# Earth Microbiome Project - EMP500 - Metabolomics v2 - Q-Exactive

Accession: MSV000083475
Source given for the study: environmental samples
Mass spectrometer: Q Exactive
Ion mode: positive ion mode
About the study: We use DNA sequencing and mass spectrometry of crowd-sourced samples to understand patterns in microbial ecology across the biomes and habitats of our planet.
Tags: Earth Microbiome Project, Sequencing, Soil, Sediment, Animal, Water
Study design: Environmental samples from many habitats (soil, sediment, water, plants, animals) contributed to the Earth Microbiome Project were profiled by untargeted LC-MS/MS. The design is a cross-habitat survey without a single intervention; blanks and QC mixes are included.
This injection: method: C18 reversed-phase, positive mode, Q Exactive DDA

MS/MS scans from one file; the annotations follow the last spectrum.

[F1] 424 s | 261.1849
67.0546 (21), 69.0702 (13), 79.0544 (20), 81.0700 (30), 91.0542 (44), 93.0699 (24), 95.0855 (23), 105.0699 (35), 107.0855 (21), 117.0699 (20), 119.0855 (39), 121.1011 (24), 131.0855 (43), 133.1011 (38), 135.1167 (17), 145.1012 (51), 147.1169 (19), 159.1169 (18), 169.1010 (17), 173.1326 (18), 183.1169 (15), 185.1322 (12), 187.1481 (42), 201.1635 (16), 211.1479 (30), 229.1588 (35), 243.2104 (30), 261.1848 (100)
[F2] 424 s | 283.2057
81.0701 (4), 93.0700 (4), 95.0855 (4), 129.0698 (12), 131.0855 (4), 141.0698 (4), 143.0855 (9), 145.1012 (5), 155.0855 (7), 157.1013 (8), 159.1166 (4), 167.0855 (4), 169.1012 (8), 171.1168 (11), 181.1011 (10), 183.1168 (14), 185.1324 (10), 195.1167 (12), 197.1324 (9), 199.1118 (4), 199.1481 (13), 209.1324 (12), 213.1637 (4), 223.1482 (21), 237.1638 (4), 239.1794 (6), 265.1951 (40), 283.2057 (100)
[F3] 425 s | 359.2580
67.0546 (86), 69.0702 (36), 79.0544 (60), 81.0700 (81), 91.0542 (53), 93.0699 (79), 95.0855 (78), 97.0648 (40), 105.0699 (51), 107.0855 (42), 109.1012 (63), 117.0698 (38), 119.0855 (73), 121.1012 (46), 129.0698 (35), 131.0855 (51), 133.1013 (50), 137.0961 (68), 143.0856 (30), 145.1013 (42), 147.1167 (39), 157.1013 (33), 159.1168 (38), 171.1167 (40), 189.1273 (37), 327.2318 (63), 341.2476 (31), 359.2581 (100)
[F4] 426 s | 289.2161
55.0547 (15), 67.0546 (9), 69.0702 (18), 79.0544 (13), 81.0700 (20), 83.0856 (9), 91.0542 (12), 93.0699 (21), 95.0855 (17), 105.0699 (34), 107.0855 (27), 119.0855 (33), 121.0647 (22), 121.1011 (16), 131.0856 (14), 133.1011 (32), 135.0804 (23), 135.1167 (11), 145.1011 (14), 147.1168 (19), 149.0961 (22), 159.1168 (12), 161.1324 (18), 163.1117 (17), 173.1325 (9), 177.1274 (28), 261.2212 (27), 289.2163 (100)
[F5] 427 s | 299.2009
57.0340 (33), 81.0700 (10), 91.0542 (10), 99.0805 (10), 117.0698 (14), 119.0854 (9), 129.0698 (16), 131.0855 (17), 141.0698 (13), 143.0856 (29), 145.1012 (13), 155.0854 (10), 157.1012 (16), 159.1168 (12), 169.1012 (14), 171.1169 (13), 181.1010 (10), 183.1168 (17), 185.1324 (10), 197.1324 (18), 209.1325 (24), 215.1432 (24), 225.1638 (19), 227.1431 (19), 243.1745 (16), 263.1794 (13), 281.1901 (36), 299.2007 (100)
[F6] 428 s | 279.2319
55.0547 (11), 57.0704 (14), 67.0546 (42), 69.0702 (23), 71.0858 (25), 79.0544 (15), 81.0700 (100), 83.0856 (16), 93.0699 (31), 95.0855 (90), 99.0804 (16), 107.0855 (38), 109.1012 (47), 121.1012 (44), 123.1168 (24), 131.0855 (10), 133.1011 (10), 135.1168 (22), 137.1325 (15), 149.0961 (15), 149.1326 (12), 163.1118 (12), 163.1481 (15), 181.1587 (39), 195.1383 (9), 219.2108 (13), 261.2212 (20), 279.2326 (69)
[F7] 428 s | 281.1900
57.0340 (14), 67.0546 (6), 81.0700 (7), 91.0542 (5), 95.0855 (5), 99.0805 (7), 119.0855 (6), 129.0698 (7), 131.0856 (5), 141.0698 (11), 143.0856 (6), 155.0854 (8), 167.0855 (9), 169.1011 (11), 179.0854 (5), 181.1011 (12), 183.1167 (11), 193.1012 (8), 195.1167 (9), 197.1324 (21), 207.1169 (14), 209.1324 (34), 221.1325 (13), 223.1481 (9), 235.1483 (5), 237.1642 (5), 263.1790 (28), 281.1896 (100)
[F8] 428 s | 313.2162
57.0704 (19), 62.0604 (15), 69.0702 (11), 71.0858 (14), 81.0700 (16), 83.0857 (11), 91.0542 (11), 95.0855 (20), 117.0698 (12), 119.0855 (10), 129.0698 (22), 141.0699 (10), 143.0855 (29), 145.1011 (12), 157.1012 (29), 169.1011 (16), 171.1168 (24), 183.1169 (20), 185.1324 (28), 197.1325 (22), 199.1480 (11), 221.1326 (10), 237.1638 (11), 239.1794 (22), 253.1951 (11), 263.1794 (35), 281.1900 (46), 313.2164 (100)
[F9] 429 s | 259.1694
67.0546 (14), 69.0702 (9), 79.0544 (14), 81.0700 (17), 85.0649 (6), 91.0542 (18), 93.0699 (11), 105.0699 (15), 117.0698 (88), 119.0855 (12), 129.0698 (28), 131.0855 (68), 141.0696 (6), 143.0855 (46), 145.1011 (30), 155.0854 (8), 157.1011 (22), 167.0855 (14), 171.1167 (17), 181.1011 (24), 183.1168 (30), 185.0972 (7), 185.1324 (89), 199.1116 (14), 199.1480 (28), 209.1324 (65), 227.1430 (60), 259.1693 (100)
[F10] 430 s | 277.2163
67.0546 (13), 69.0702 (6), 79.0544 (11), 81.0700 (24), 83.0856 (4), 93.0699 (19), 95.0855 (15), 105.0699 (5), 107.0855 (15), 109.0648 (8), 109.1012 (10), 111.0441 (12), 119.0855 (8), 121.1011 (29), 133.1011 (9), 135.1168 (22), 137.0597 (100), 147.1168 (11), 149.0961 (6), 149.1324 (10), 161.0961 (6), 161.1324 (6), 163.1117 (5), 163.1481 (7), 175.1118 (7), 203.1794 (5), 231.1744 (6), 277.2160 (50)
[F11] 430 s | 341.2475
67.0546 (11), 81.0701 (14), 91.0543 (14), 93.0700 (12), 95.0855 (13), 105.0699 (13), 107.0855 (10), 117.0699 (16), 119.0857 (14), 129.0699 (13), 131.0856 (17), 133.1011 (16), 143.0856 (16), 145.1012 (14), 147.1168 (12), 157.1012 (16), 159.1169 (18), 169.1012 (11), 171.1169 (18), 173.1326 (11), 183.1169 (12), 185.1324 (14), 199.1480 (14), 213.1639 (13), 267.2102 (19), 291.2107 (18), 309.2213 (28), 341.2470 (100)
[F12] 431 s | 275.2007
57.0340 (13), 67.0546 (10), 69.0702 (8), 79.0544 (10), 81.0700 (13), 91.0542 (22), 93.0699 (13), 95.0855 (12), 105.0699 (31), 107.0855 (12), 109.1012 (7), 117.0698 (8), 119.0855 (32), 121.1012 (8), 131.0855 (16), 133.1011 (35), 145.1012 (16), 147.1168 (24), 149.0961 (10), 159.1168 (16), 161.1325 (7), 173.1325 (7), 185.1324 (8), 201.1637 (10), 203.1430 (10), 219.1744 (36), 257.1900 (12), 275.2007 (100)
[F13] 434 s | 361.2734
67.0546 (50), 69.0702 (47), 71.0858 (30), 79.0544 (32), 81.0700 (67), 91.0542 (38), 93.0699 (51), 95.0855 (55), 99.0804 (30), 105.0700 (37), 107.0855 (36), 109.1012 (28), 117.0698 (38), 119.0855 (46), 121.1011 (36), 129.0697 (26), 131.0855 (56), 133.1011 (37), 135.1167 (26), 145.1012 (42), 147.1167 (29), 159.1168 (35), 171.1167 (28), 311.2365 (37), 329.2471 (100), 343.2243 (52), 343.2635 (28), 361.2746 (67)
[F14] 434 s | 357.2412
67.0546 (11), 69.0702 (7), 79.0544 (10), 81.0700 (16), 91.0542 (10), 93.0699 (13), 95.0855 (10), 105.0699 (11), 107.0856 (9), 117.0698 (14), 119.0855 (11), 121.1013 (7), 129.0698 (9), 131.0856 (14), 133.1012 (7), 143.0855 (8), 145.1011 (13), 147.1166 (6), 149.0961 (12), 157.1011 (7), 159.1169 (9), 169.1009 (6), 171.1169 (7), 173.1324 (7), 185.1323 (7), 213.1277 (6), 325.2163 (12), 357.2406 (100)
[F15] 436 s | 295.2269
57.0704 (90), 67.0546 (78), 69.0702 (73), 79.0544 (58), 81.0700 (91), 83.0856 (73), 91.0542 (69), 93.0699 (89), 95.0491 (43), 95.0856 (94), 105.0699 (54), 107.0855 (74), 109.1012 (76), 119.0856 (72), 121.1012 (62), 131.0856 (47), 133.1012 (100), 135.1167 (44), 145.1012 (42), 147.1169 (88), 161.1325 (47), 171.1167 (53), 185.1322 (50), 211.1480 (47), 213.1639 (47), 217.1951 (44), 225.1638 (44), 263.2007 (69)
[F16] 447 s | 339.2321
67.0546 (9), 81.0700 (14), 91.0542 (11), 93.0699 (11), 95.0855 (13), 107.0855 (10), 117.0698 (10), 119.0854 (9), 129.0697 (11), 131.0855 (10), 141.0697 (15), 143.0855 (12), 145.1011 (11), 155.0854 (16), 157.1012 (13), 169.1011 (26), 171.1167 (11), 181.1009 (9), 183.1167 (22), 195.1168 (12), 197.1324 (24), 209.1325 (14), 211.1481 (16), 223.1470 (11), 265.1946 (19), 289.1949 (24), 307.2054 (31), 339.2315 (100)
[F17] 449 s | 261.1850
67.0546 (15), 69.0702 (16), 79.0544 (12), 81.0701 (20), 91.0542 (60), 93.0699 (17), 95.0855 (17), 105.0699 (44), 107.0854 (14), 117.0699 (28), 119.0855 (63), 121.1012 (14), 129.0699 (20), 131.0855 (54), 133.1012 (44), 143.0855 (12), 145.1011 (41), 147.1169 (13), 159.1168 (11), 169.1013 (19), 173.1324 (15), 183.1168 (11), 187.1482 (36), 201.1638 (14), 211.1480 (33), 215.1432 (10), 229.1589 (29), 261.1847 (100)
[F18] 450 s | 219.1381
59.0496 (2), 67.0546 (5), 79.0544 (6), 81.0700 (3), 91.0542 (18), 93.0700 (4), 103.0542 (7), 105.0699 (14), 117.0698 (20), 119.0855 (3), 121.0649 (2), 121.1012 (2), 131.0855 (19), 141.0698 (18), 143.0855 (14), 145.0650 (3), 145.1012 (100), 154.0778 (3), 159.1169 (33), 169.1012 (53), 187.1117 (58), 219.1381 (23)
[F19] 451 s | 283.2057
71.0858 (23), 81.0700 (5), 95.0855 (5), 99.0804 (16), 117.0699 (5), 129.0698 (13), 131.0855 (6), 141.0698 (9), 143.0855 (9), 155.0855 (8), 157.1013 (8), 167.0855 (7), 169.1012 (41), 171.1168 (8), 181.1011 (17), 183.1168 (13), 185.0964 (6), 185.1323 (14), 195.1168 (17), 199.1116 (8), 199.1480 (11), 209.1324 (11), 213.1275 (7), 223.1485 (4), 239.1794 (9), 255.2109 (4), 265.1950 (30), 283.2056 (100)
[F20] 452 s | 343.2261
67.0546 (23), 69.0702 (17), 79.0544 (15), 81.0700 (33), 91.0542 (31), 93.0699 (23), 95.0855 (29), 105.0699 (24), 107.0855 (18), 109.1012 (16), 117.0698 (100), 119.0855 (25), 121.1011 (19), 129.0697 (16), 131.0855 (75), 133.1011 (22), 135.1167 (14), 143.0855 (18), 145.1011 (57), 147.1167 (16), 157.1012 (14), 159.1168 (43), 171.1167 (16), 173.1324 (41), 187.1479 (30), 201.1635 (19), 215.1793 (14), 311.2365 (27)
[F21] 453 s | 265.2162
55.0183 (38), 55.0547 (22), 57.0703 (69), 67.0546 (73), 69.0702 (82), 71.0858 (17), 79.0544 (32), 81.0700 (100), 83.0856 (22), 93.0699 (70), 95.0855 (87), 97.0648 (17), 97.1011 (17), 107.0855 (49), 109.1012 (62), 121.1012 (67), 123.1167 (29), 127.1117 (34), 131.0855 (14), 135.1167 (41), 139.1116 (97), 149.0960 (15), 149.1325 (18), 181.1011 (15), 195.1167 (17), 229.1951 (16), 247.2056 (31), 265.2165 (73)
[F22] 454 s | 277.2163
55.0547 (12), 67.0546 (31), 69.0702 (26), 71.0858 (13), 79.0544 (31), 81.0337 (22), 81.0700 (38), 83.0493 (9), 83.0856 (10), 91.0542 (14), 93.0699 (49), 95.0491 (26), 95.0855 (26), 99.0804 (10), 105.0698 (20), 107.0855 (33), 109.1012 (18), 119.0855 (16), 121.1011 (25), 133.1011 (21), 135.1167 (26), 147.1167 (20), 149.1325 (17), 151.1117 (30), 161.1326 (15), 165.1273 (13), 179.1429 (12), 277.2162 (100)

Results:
F1 (261.1849): The ion is C17H25O2+.
F2 (283.2057): The ion is C20H27O+.
F3 (359.2580): The ion is C23H35O3+.
F4 (289.2161): The ion is C19H29O2+.
F5 (299.2009): The ion is C20H27O2+.
F6 (279.2319): The ion is C18H31O2+.
F7 (281.1900): The ion is C20H25O+.
F8 (313.2162): The ion is C21H29O2+.
F9 (259.1694): The ion is C17H23O2+.
F10 (277.2163): The ion is C18H29O2+.
F11 (341.2475): The ion is C23H33O2+.
F12 (275.2007): The ion is C18H27O2+. Class: Fatty Acyls.
F13 (361.2734): The ion is C23H37O3+.
F14 (357.2412): The ion is C23H33O3+.
F15 (295.2269): The ion is C18H31O3+.
F16 (339.2321): The ion is C23H31O2+.
F17 (261.1850): The ion is C17H25O2+.
F18 (219.1381): The ion is C14H19O2+.
F19 (283.2057): The ion is C20H27O+.
F20 (343.2261): The ion is C22H31O3+.
F21 (265.2162): The ion is C17H29O2+.
F22 (277.2163): The ion is C18H29O2+. Possibly formed in the source.
